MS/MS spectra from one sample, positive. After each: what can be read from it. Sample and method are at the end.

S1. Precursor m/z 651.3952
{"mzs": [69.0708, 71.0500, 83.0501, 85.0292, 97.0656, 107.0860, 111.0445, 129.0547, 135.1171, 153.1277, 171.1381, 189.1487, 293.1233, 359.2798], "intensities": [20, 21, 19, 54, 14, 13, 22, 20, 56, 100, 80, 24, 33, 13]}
Likely formula C32H58O13 ([M+H]+, ion C32H59O13+). RT = 296 s.
Candidates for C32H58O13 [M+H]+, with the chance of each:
- Rha-Rha-C10-C10, CCCCCCCC(CC(=O)O)OC(=O)CC(CCCCCCC)OC1OC(C)C(O)C(O)C1OC1OC(C)C(O)C(O)C1O, p=20%
- CCCCCCCC(CC(=O)O)OC(=O)CC(CCCCCCC)OC1OC(C)C(O)C(OC2OC(C)C(O)C(O)C2O)C1O, p=5%
- not listed, p=75%
Peak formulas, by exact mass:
- 359.2798 C20H39O5+
- 293.1233 C12H21O8+
- 189.1487 C10H21O3+
- 171.1381 C10H19O2+
- 153.1277 C10H17O+
- 135.1171 C10H15+
- 129.0547 C6H9O3+
- 111.0445 C6H7O2+
- 107.0860 C8H11+
- 97.0656 C6H9O+
- 85.0292 C4H5O2+
- 83.0501 C5H7O+
- 71.0500 C4H7O+
- 69.0708 C5H9+

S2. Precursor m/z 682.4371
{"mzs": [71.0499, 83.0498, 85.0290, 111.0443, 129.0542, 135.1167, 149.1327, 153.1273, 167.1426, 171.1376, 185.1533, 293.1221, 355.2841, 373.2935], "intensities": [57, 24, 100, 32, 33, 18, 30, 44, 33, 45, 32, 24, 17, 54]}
Likely formula C33H60O13 ([M+NH4]+, ion C33H64NO13+). RT = 307 s.
Peak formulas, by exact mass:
- 355.2841 C21H39O4+
- 185.1533 C11H21O2+
- 171.1376 C10H19O2+
- 167.1426 C11H19O+
- 153.1273 C10H17O+
- 149.1327 C11H17+
- 135.1167 C10H15+
- 129.0542 C6H9O3+
- 111.0443 C6H7O2+
- 85.0290 C4H5O2+
- 83.0498 C5H7O+
- 71.0499 C4H7O+

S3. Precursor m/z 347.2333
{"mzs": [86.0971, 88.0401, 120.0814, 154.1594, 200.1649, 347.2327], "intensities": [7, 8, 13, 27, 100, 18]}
Tentative composition C20H31N2O3+. RT = 218 s.
Peak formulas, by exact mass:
- 347.2327 C20H31N2O3+ precursor
- 200.1649 C11H22NO2+
- 154.1594 C10H20N+
- 120.0814 C8H10N+
- 88.0401 C3H6NO2+
- 86.0971 C5H12N+

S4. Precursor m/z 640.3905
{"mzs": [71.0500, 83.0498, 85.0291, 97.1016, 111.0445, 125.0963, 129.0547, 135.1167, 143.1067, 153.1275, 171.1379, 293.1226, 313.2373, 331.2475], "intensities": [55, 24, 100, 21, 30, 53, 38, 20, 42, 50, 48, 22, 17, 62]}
Likely formula C30H54O13 ([M+NH4]+, ion C30H58NO13+). RT = 261 s.
Candidates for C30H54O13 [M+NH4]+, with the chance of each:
- CCCCCCCC(CC(=O)OC(CCCCC)CC(=O)O)OC1OC(C)C(O)C(O)C1OC1OC(C)C(O)C(O)C1O, p=10%
- CCCCCCCC(CC(=O)O)OC(=O)CC(CCCCC)OC1OC(C)C(O)C(O)C1OC1OC(C)C(O)C(O)C1O, p=6%
- not listed, p=84%
Peak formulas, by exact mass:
- 331.2475 C18H35O5+
- 313.2373 C18H33O4+
- 293.1226 C12H21O8+
- 171.1379 C10H19O2+
- 153.1275 C10H17O+
- 143.1067 C8H15O2+
- 135.1167 C10H15+
- 129.0547 C6H9O3+
- 125.0963 C8H13O+
- 111.0445 C6H7O2+
- 97.1016 C7H13+
- 85.0291 C4H5O2+
- 83.0498 C5H7O+
- 71.0500 C4H7O+

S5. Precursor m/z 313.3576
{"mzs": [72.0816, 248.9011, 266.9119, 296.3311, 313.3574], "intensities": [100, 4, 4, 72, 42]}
Likely formula C20H44N2 ([M+H]+, ion C20H45N2+). Likely class: Organonitrogen compounds. RT = 249 s.
Peak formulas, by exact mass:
- 313.3574 C20H45N2+ precursor
- 296.3311 C20H42N+ loss of NH3
- 72.0816 C4H10N+

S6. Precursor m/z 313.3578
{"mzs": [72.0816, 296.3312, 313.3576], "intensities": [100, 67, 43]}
Likely formula C20H44N2 ([M+H]+, ion C20H45N2+). Likely class: Organonitrogen compounds. RT = 243 s.
Peak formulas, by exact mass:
- 313.3576 C20H45N2+ precursor
- 296.3312 C20H42N+ loss of NH3
- 72.0816 C4H10N+

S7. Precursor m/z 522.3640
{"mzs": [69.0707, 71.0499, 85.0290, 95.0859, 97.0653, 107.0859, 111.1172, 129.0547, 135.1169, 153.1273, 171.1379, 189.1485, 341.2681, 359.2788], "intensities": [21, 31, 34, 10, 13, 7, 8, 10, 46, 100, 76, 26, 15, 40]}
Rha-C10-C10, CCCCCCCC(CC(=O)O)OC(=O)CC(CCCCCCC)OC1OC(C)C(O)C(O)C1O or a close isomer (C26H48O9, [M+NH4]+). RT = 308 s.
Candidates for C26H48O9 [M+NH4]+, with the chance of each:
- Rha-C10-C10, CCCCCCCC(CC(=O)O)OC(=O)CC(CCCCCCC)OC1OC(C)C(O)C(O)C1O, p=48%
- CCCCCCCCCCCC(CC(=O)OC(CCC)CC(=O)O)OC1OC(C)C(O)C(O)C1O, p=7%
- not listed, p=45%
Peak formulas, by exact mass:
- 359.2788 C20H39O5+
- 341.2681 C20H37O4+
- 189.1485 C10H21O3+
- 171.1379 C10H19O2+
- 153.1273 C10H17O+
- 135.1169 C10H15+
- 129.0547 C6H9O3+
- 111.1172 C8H15+
- 107.0859 C8H11+
- 97.0653 C6H9O+
- 95.0859 C7H11+
- 85.0290 C4H5O2+
- 71.0499 C4H7O+
- 69.0707 C5H9+

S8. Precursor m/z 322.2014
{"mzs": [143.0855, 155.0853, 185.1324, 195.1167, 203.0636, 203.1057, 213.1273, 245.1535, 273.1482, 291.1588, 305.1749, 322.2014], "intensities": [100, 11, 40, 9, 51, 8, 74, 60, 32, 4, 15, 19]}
Composition C18H28NO4+; not identified further. RT = 263 s.
Peak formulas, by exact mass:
- 322.2014 C18H28NO4+ precursor
- 305.1749 C18H25O4+ loss of NH3
- 291.1588 C17H23O4+ loss of CH5N
- 273.1482 C17H21O3+ loss of CH7NO
- 245.1535 C16H21O2+ loss of C2H7NO2
- 213.1273 C15H17O+
- 195.1167 C15H15+
- 185.1324 C14H17+
- 155.0853 C12H11+
- 143.0855 C11H11+

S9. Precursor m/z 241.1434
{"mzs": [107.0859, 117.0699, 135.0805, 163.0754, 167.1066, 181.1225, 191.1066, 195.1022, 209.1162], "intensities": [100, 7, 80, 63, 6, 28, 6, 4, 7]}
Composition C13H21O4+; not identified further. RT = 222 s.
Peak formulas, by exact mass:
- 195.1022 C11H15O3+ loss of C2H6O
- 191.1066 C12H15O2+ loss of CH6O2
- 181.1225 C11H17O2+ loss of C2H4O2
- 167.1066 C10H15O2+ loss of C3H6O2
- 163.0754 C10H11O2+ loss of C3H10O2
- 135.0805 C9H11O+
- 117.0699 C9H9+
- 107.0859 C8H11+

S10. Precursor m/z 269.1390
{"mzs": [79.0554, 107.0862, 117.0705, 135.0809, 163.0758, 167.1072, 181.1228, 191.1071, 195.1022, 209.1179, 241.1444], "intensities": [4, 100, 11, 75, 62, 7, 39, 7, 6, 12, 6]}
Composition C14H21O5+; not identified further. RT = 225 s.
Peak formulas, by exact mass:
- 241.1444 C13H21O4+ loss of CO
- 209.1179 C12H17O3+ loss of C2H4O2
- 195.1022 C11H15O3+ loss of C3H6O2
- 191.1071 C12H15O2+ loss of C2H6O3
- 181.1228 C11H17O2+ loss of C3H4O3
- 167.1072 C10H15O2+
- 163.0758 C10H11O2+
- 135.0809 C9H11O+
- 117.0705 C9H9+
- 107.0862 C8H11+

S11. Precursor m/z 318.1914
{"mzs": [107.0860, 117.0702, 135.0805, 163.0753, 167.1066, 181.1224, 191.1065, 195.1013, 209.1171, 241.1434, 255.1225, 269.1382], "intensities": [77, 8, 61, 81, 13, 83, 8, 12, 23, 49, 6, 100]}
Composition C15H28NO6+; not identified further. RT = 223 s.
Peak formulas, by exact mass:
- 269.1382 C14H21O5+ loss of CH7NO
- 255.1225 C13H19O5+ loss of C2H9NO
- 241.1434 C13H21O4+ loss of C2H7NO2
- 209.1171 C12H17O3+
- 191.1065 C12H15O2+
- 181.1224 C11H17O2+
- 167.1066 C10H15O2+
- 163.0753 C10H11O2+
- 135.0805 C9H11O+
- 117.0702 C9H9+
- 107.0860 C8H11+

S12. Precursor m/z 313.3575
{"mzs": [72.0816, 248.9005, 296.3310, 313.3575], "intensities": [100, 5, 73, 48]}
Likely formula C20H44N2 ([M+H]+, ion C20H45N2+). Likely class: Organonitrogen compounds. RT = 246 s.
Peak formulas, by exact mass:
- 313.3575 C20H45N2+ precursor
- 296.3310 C20H42N+ loss of NH3
- 72.0816 C4H10N+

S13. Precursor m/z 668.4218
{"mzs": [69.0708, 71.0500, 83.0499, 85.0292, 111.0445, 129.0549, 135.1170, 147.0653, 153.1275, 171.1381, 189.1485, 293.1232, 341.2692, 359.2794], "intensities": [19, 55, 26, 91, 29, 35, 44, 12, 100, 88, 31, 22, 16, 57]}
Likely formula C32H58O13 ([M+NH4]+, ion C32H62NO13+). RT = 293 s.
Candidates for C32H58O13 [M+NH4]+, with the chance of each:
- Rha-Rha-C10-C10, CCCCCCCC(CC(=O)O)OC(=O)CC(CCCCCCC)OC1OC(C)C(O)C(O)C1OC1OC(C)C(O)C(O)C1O, p=33%
- CCCCCCCC(CC(=O)O)OC(=O)CC(CCCCCCC)OC1OC(C)C(O)C(OC2OC(C)C(O)C(O)C2O)C1O, p=6%
- not listed, p=61%
Peak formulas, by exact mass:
- 359.2794 C20H39O5+
- 341.2692 C20H37O4+
- 293.1232 C12H21O8+
- 189.1485 C10H21O3+
- 171.1381 C10H19O2+
- 153.1275 C10H17O+
- 147.0653 C6H11O4+
- 135.1170 C10H15+
- 129.0549 C6H9O3+
- 111.0445 C6H7O2+
- 85.0292 C4H5O2+
- 83.0499 C5H7O+
- 71.0500 C4H7O+
- 69.0708 C5H9+

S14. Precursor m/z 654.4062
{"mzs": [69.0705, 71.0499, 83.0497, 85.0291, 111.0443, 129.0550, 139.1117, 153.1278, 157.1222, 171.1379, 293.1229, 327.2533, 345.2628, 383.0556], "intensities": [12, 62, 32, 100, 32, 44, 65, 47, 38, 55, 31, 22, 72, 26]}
Likely formula C31H56O13 ([M+NH4]+, ion C31H60NO13+). Likely class: Fatty Acyls. RT = 274 s.
Peak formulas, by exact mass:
- 327.2533 C19H35O4+
- 293.1229 C12H21O8+
- 171.1379 C10H19O2+
- 157.1222 C9H17O2+
- 153.1278 C10H17O+
- 139.1117 C9H15O+
- 129.0550 C6H9O3+
- 111.0443 C6H7O2+
- 85.0291 C4H5O2+
- 83.0497 C5H7O+
- 71.0499 C4H7O+
- 69.0705 C5H9+

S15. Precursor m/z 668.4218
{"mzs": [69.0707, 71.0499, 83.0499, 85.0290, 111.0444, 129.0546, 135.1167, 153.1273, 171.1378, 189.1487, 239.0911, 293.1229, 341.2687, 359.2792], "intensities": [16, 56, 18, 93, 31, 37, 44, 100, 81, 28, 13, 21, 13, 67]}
Likely formula C32H58O13 ([M+NH4]+, ion C32H62NO13+). RT = 300 s.
Candidates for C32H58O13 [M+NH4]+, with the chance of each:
- Rha-Rha-C10-C10, CCCCCCCC(CC(=O)O)OC(=O)CC(CCCCCCC)OC1OC(C)C(O)C(O)C1OC1OC(C)C(O)C(O)C1O, p=33%
- CCCCCCCC(CC(=O)O)OC(=O)CC(CCCCCCC)OC1OC(C)C(O)C(OC2OC(C)C(O)C(O)C2O)C1O, p=6%
- not listed, p=61%
Peak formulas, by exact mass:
- 359.2792 C20H39O5+
- 341.2687 C20H37O4+
- 293.1229 C12H21O8+
- 239.0911 C12H15O5+
- 189.1487 C10H21O3+
- 171.1378 C10H19O2+
- 153.1273 C10H17O+
- 135.1167 C10H15+
- 129.0546 C6H9O3+
- 111.0444 C6H7O2+
- 85.0290 C4H5O2+
- 83.0499 C5H7O+
- 71.0499 C4H7O+
- 69.0707 C5H9+

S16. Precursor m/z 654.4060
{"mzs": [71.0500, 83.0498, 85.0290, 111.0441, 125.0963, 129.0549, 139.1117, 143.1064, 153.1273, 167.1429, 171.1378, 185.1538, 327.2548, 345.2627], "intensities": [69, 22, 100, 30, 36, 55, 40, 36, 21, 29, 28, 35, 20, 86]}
Likely formula C31H56O13 ([M+NH4]+, ion C31H60NO13+). Likely class: Fatty Acyls. RT = 279 s.
Peak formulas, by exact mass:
- 327.2548 C19H35O4+
- 185.1538 C11H21O2+
- 171.1378 C10H19O2+
- 167.1429 C11H19O+
- 153.1273 C10H17O+
- 143.1064 C8H15O2+
- 139.1117 C9H15O+
- 129.0549 C6H9O3+
- 125.0963 C8H13O+
- 111.0441 C6H7O2+
- 85.0290 C4H5O2+
- 83.0498 C5H7O+
- 71.0500 C4H7O+

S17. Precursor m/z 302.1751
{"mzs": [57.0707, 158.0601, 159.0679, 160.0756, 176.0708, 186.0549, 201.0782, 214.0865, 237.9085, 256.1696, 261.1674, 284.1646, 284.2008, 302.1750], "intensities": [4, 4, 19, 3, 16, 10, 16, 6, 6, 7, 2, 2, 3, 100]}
Likely formula C18H23NO3 ([M+H]+, ion C18H24NO3+). Likely class: Quinolines and derivatives. RT = 208 s.
Peak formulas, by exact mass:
- 302.1750 C18H24NO3+ precursor
- 284.1646 C18H22NO2+ loss of H2O
- 256.1696 C17H22NO+ loss of CH2O2
- 214.0865 C13H12NO2+ loss of C5H12O
- 201.0782 C12H11NO2+•
- 186.0549 C11H8NO2+
- 176.0708 C10H10NO2+
- 160.0756 C10H10NO+
- 159.0679 C10H9NO+•
- 158.0601 C10H8NO+
- 57.0707 C4H9+

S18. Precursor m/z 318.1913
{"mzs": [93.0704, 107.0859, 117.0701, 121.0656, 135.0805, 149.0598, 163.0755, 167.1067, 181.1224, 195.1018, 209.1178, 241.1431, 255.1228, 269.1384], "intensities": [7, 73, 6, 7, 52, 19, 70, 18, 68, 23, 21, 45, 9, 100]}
Likely formula C15H24O6 ([M+NH4]+, ion C15H28NO6+). RT = 228 s.
Peak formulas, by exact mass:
- 269.1384 C14H21O5+ loss of CH7NO
- 255.1228 C13H19O5+ loss of C2H9NO
- 241.1431 C13H21O4+ loss of C2H7NO2
- 209.1178 C12H17O3+
- 181.1224 C11H17O2+
- 167.1067 C10H15O2+
- 163.0755 C10H11O2+
- 149.0598 C9H9O2+
- 135.0805 C9H11O+
- 121.0656 C8H9O+
- 117.0701 C9H9+
- 107.0859 C8H11+
- 93.0704 C7H9+

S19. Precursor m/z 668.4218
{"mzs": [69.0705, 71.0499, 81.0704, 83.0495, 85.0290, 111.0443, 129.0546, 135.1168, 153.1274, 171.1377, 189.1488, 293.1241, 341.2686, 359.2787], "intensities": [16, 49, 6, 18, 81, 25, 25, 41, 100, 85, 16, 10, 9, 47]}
Likely formula C32H58O13 ([M+NH4]+, ion C32H62NO13+). RT = 305 s.
Candidates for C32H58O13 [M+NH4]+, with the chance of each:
- Rha-Rha-C10-C10, CCCCCCCC(CC(=O)O)OC(=O)CC(CCCCCCC)OC1OC(C)C(O)C(O)C1OC1OC(C)C(O)C(O)C1O, p=33%
- CCCCCCCC(CC(=O)O)OC(=O)CC(CCCCCCC)OC1OC(C)C(O)C(OC2OC(C)C(O)C(O)C2O)C1O, p=6%
- not listed, p=61%
Peak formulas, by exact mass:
- 359.2787 C20H39O5+
- 341.2686 C20H37O4+
- 293.1241 C12H21O8+
- 189.1488 C10H21O3+
- 171.1377 C10H19O2+
- 153.1274 C10H17O+
- 135.1168 C10H15+
- 129.0546 C6H9O3+
- 111.0443 C6H7O2+
- 85.0290 C4H5O2+
- 83.0495 C5H7O+
- 81.0704 C6H9+
- 71.0499 C4H7O+
- 69.0705 C5H9+

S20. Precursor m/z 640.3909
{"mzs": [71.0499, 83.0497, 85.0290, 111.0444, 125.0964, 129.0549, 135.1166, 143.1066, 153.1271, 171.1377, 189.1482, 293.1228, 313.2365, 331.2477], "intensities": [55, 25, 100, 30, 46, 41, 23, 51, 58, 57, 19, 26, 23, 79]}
Likely formula C30H54O13 ([M+NH4]+, ion C30H58NO13+). RT = 263 s.
Candidates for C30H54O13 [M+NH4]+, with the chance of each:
- CCCCCCCC(CC(=O)OC(CCCCC)CC(=O)O)OC1OC(C)C(O)C(O)C1OC1OC(C)C(O)C(O)C1O, p=10%
- CCCCCCCC(CC(=O)O)OC(=O)CC(CCCCC)OC1OC(C)C(O)C(O)C1OC1OC(C)C(O)C(O)C1O, p=6%
- not listed, p=84%
Peak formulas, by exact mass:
- 331.2477 C18H35O5+
- 293.1228 C12H21O8+
- 189.1482 C10H21O3+
- 171.1377 C10H19O2+
- 153.1271 C10H17O+
- 143.1066 C8H15O2+
- 135.1166 C10H15+
- 129.0549 C6H9O3+
- 125.0964 C8H13O+
- 111.0444 C6H7O2+
- 85.0290 C4H5O2+
- 83.0497 C5H7O+
- 71.0499 C4H7O+

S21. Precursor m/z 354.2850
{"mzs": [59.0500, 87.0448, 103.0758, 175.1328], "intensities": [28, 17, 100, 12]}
Likely formula C17H36O6 ([M+NH4]+, ion C17H40NO6+). Likely class: Organooxygen compounds. RT = 248 s.
Candidates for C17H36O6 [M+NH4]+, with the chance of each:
- CCCCOCCOCCOCOCCOCCOCCCC, p=42%
- not listed, p=58%
Peak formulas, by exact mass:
- 175.1328 C9H19O3+
- 103.0758 C5H11O2+
- 87.0448 C4H7O2+
- 59.0500 C3H7O+

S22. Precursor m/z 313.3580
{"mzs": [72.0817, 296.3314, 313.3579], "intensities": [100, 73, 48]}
Likely formula C20H44N2 ([M+H]+, ion C20H45N2+). Likely class: Organonitrogen compounds. RT = 223 s.
Peak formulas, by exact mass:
- 313.3579 C20H45N2+ precursor
- 296.3314 C20H42N+ loss of NH3
- 72.0817 C4H10N+

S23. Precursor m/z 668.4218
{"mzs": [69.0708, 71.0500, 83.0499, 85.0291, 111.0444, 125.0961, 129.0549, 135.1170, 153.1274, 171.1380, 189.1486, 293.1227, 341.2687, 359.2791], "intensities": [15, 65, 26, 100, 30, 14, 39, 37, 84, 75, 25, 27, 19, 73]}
Likely formula C32H58O13 ([M+NH4]+, ion C32H62NO13+). RT = 298 s.
Candidates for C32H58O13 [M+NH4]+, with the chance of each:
- Rha-Rha-C10-C10, CCCCCCCC(CC(=O)O)OC(=O)CC(CCCCCCC)OC1OC(C)C(O)C(O)C1OC1OC(C)C(O)C(O)C1O, p=33%
- CCCCCCCC(CC(=O)O)OC(=O)CC(CCCCCCC)OC1OC(C)C(O)C(OC2OC(C)C(O)C(O)C2O)C1O, p=6%
- not listed, p=61%
Peak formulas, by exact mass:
- 359.2791 C20H39O5+
- 341.2687 C20H37O4+
- 293.1227 C12H21O8+
- 189.1486 C10H21O3+
- 171.1380 C10H19O2+
- 153.1274 C10H17O+
- 135.1170 C10H15+
- 129.0549 C6H9O3+
- 125.0961 C8H13O+
- 111.0444 C6H7O2+
- 85.0291 C4H5O2+
- 83.0499 C5H7O+
- 71.0500 C4H7O+
- 69.0708 C5H9+

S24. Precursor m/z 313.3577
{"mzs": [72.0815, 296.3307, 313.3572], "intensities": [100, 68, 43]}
Likely formula C20H44N2 ([M+H]+, ion C20H45N2+). RT = 235 s.
Peak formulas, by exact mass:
- 313.3572 C20H45N2+ precursor
- 296.3307 C20H42N+ loss of NH3
- 72.0815 C4H10N+

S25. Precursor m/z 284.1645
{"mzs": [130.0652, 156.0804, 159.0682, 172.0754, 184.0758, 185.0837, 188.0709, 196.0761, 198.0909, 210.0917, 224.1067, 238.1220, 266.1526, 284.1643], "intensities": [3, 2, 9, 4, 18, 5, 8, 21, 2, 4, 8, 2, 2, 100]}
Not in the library, but it fragments like HMHQ-N-oxide:db (CCCCC=CCc1c(C)c(O)c2ccccc2[n+]1[O-]) offset by +12.0000 = +C. Likely C18H21NO2, observed as [M+H]+. The link is tentative. RT = 215 s.
Peak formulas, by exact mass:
- 284.1643 C18H22NO2+ precursor
- 224.1067 C15H14NO+ loss of C3H8O
- 210.0917 C14H12NO+ loss of C4H10O
- 198.0909 C13H12NO+ loss of C5H10O
- 196.0761 C13H10NO+ loss of C5H12O
- 188.0709 C11H10NO2+ loss of C7H12
- 185.0837 C12H11NO+•
- 184.0758 C12H10NO+
- 172.0754 C11H10NO+
- 159.0682 C10H9NO+•
- 156.0804 C11H10N+
- 130.0652 C9H8N+

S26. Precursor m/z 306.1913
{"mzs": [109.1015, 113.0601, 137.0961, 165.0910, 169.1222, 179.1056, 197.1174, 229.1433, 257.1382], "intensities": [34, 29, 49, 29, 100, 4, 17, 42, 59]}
Composition C14H28NO6+; not identified further. Likely class: Fatty Acyls. RT = 206 s.
Peak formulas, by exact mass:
- 257.1382 C13H21O5+ loss of CH7NO
- 229.1433 C12H21O4+ loss of C2H7NO2
- 197.1174 C11H17O3+
- 169.1222 C10H17O2+
- 165.0910 C10H13O2+
- 137.0961 C9H13O+
- 113.0601 C6H9O2+
- 109.1015 C8H13+

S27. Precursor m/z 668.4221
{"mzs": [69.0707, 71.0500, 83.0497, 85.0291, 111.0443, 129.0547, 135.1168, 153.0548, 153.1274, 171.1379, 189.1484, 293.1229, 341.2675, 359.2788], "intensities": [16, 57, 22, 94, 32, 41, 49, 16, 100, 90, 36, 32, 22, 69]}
Likely formula C32H58O13 ([M+NH4]+, ion C32H62NO13+). RT = 296 s.
Candidates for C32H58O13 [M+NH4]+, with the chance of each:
- Rha-Rha-C10-C10, CCCCCCCC(CC(=O)O)OC(=O)CC(CCCCCCC)OC1OC(C)C(O)C(O)C1OC1OC(C)C(O)C(O)C1O, p=33%
- CCCCCCCC(CC(=O)O)OC(=O)CC(CCCCCCC)OC1OC(C)C(O)C(OC2OC(C)C(O)C(O)C2O)C1O, p=6%
- not listed, p=61%
Peak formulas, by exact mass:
- 359.2788 C20H39O5+
- 293.1229 C12H21O8+
- 189.1484 C10H21O3+
- 171.1379 C10H19O2+
- 153.1274 C10H17O+
- 153.0548 C8H9O3+
- 135.1168 C10H15+
- 129.0547 C6H9O3+
- 111.0443 C6H7O2+
- 85.0291 C4H5O2+
- 83.0497 C5H7O+
- 71.0500 C4H7O+
- 69.0707 C5H9+

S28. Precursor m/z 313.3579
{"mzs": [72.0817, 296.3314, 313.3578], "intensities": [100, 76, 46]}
Likely formula C20H44N2 ([M+H]+, ion C20H45N2+). Likely class: Organonitrogen compounds. RT = 240 s.
Peak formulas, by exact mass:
- 313.3578 C20H45N2+ precursor
- 296.3314 C20H42N+ loss of NH3
- 72.0817 C4H10N+

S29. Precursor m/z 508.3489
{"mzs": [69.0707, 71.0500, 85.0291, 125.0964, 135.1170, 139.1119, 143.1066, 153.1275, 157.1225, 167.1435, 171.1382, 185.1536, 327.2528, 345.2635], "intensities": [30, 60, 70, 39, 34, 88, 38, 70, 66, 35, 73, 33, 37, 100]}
Likely formula C25H46O9 ([M+NH4]+, ion C25H50NO9+). Likely class: Fatty Acyls. RT = 297 s.
Candidates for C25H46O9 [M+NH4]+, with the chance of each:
- CCCCCCCC(CC(=O)O)OC(=O)CC(CCCCCC)OC1OC(C)C(O)C(O)C1O, p=13%
- CCCCCCCC(CC(=O)OC(CCCCCC)CC(=O)O)OC1OC(C)C(O)C(O)C1O (in silico), p=5%
- not listed, p=82%
Peak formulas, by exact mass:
- 345.2635 C19H37O5+
- 327.2528 C19H35O4+
- 185.1536 C11H21O2+
- 171.1382 C10H19O2+
- 167.1435 C11H19O+
- 157.1225 C9H17O2+
- 153.1275 C10H17O+
- 143.1066 C8H15O2+
- 139.1119 C9H15O+
- 135.1170 C10H15+
- 125.0964 C8H13O+
- 85.0291 C4H5O2+
- 71.0500 C4H7O+
- 69.0707 C5H9+

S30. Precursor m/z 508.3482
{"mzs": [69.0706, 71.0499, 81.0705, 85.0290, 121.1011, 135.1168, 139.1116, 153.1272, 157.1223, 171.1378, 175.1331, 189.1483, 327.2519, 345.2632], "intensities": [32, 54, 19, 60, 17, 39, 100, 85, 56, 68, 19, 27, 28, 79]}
Likely formula C25H46O9 ([M+NH4]+, ion C25H50NO9+). Likely class: Fatty Acyls. RT = 290 s.
Candidates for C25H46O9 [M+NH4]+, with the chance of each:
- CCCCCCCC(CC(=O)O)OC(=O)CC(CCCCCC)OC1OC(C)C(O)C(O)C1O, p=13%
- CCCCCCCC(CC(=O)OC(CCCCCC)CC(=O)O)OC1OC(C)C(O)C(O)C1O (in silico), p=5%
- not listed, p=82%
Peak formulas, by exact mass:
- 345.2632 C19H37O5+
- 189.1483 C10H21O3+
- 175.1331 C9H19O3+
- 171.1378 C10H19O2+
- 157.1223 C9H17O2+
- 153.1272 C10H17O+
- 139.1116 C9H15O+
- 135.1168 C10H15+
- 121.1011 C9H13+
- 85.0290 C4H5O2+
- 81.0705 C6H9+
- 71.0499 C4H7O+
- 69.0706 C5H9+

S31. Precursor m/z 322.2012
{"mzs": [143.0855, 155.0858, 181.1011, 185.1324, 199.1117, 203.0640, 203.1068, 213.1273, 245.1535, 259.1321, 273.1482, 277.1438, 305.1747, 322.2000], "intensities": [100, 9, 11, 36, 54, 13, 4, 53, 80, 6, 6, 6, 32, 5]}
Likely formula C18H24O4 ([M+NH4]+, ion C18H28NO4+). RT = 265 s.
Peak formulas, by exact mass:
- 322.2000 C18H28NO4+ precursor
- 305.1747 C18H25O4+ loss of NH3
- 277.1438 C16H21O4+ loss of C2H7N
- 273.1482 C17H21O3+ loss of CH7NO
- 245.1535 C16H21O2+ loss of C2H7NO2
- 213.1273 C15H17O+
- 203.1068 C13H15O2+
- 185.1324 C14H17+
- 155.0858 C12H11+
- 143.0855 C11H11+

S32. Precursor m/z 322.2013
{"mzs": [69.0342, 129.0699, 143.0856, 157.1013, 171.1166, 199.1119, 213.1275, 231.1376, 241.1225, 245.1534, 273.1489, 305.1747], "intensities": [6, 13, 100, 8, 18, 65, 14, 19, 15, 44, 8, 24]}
Likely formula C18H24O4 ([M+NH4]+, ion C18H28NO4+). RT = 271 s.
Candidates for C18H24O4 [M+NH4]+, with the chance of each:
- CCC1(CC)c2ccccc2CC(C(=O)OC)C1C(=O)OC, p=6%
- COC(=O)C1Cc2ccccc2C(C)(C(C)C)C1C(=O)OC, p=5%
- COC(=O)CCCC1(CC(=O)OC)CCc2ccccc2C1, p=3%
- not listed, p=86%
Peak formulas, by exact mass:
- 305.1747 C18H25O4+ loss of NH3
- 273.1489 C17H21O3+ loss of CH7NO
- 245.1534 C16H21O2+ loss of C2H7NO2
- 241.1225 C16H17O2+ loss of C2H11NO2
- 231.1376 C15H19O2+ loss of C3H9NO2
- 213.1275 C15H17O+
- 171.1166 C13H15+
- 157.1013 C12H13+
- 143.0856 C11H11+
- 129.0699 C10H9+
- 69.0342 C4H5O+

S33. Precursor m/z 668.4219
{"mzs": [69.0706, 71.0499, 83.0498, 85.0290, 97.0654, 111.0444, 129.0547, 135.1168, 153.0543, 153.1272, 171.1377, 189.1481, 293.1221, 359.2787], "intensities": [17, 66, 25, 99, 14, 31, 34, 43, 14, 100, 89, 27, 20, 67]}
Likely formula C32H58O13 ([M+NH4]+, ion C32H62NO13+). RT = 290 s.
Candidates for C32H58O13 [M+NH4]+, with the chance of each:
- Rha-Rha-C10-C10, CCCCCCCC(CC(=O)O)OC(=O)CC(CCCCCCC)OC1OC(C)C(O)C(O)C1OC1OC(C)C(O)C(O)C1O, p=33%
- CCCCCCCC(CC(=O)O)OC(=O)CC(CCCCCCC)OC1OC(C)C(O)C(OC2OC(C)C(O)C(O)C2O)C1O, p=6%
- not listed, p=61%
Peak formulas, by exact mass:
- 359.2787 C20H39O5+
- 189.1481 C10H21O3+
- 171.1377 C10H19O2+
- 153.1272 C10H17O+
- 153.0543 C8H9O3+
- 135.1168 C10H15+
- 129.0547 C6H9O3+
- 111.0444 C6H7O2+
- 97.0654 C6H9O+
- 85.0290 C4H5O2+
- 83.0498 C5H7O+
- 71.0499 C4H7O+
- 69.0706 C5H9+

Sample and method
Mass spectrometer: Q Exactive Focus
Preparation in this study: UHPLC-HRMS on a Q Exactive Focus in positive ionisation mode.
Method: UHPLC-HRMS Q Exactive Focus positive mode
Run type: pooled QC
Dataset: PA M1 PA14 dataset workshop material
Repository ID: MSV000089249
